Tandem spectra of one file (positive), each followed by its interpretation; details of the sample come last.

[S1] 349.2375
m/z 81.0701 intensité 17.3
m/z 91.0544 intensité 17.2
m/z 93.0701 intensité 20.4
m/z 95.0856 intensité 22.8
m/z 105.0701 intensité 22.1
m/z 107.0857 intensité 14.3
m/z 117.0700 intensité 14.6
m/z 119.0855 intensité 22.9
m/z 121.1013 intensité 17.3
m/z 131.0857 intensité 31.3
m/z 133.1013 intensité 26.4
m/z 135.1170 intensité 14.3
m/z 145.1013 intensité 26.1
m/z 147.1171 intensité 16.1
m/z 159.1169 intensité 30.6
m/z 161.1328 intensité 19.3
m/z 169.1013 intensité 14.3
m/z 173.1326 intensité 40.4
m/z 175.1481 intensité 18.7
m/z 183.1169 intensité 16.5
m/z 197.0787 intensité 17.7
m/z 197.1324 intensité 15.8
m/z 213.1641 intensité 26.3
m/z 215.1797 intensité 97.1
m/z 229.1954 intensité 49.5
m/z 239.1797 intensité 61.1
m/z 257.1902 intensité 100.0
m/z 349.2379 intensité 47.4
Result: Composition C21H33O4+; not identified further. (p = 1.00). Eluted at 9.7 min.
Peak formulas, by exact mass: 81.0701: C6H9+ | 91.0544: C7H7+ | 93.0701: C7H9+ | 95.0856: C7H11+ | 105.0701: C8H9+ | 107.0857: C8H11+ | 117.0700: C9H9+ | 119.0855: C9H11+ | 121.1013: C9H13+ | 131.0857: C10H11+ | 133.1013: C10H13+ | 135.1170: C10H15+ | 145.1013: C11H13+ | 147.1171: C11H15+ | 159.1169: C12H15+ | 161.1328: C12H17+ | 169.1013: C13H13+ | 173.1326: C13H17+ | 175.1481: C13H19+ | 183.1169: C14H15+ | 213.1641: C16H21+ | 215.1797: C16H23+ | 229.1954: C17H25+ | 239.1797: C18H23+ | 257.1902: C18H25O+ (C3H8O3 lost) | 349.2379: precursor

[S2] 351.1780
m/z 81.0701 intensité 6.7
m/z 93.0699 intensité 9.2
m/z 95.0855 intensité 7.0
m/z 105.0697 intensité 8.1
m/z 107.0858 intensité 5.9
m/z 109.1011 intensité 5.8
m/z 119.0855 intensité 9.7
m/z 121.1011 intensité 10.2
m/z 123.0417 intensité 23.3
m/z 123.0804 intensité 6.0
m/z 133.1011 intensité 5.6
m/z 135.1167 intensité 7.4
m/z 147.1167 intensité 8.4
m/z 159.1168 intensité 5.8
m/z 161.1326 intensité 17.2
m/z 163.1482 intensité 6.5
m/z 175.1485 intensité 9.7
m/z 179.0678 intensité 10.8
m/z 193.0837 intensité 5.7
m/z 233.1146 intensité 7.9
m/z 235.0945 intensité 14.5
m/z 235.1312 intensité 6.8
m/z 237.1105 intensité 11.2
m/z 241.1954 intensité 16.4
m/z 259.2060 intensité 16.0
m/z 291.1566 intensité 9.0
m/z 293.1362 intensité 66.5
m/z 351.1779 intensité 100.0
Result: C17H28NaO6+; most likely C17H28O6 as [M+Na]+. No structure assigned. (p = 0.92). Eluted at 9.8 min.
Peak formulas, by exact mass: 81.0701: C6H9+ | 93.0699: C7H9+ | 95.0855: C7H11+ | 105.0697: C8H9+ | 107.0858: C8H11+ | 109.1011: C8H13+ | 119.0855: C9H11+ | 121.1011: C9H13+ | 133.1011: C10H13+ | 135.1167: C10H15+ | 147.1167: C11H15+ | 159.1168: C12H15+ | 161.1326: C12H17+ | 163.1482: C12H19+ | 175.1485: C13H19+ | 179.0678: C8H12NaO3+ | 193.0837: C9H14NaO3+ | 233.1146: C12H18NaO3+ | 235.0945: C11H16NaO4+ | 235.1312: C12H20NaO3+ | 237.1105: C11H18NaO4+ | 291.1566: C15H24NaO4+ (C2H4O2 lost) | 293.1362: C14H22NaO5+ (C3H6O lost) | 351.1779: precursor

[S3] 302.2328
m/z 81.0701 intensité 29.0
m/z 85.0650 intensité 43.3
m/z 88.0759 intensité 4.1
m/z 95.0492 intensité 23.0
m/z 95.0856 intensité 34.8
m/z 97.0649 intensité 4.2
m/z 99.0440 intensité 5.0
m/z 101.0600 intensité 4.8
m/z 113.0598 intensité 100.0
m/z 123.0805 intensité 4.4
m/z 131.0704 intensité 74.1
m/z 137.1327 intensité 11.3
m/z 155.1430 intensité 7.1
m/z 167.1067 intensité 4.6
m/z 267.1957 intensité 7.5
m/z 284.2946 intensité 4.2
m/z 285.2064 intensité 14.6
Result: Composition C16H32NO4+; not identified further. (p = 1.00). Eluted at 9.8 min.
Peak formulas, by exact mass: 81.0701: C6H9+ | 85.0650: C5H9O+ | 95.0492: C6H7O+ | 95.0856: C7H11+ | 97.0649: C6H9O+ | 99.0440: C5H7O2+ | 101.0600: C5H9O2+ | 113.0598: C6H9O2+ | 131.0704: C6H11O3+ | 137.1327: C10H17+ | 155.1430: C10H19O+ | 267.1957: C16H27O3+ (H2O + NH3 lost) | 285.2064: C16H29O4+ (NH3 lost)

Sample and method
Source given for the study: Coral
MS platform: Q Exactive
Data set: Coral Organelles
Keywords: Coral, non-targted metabolomics
MassIVE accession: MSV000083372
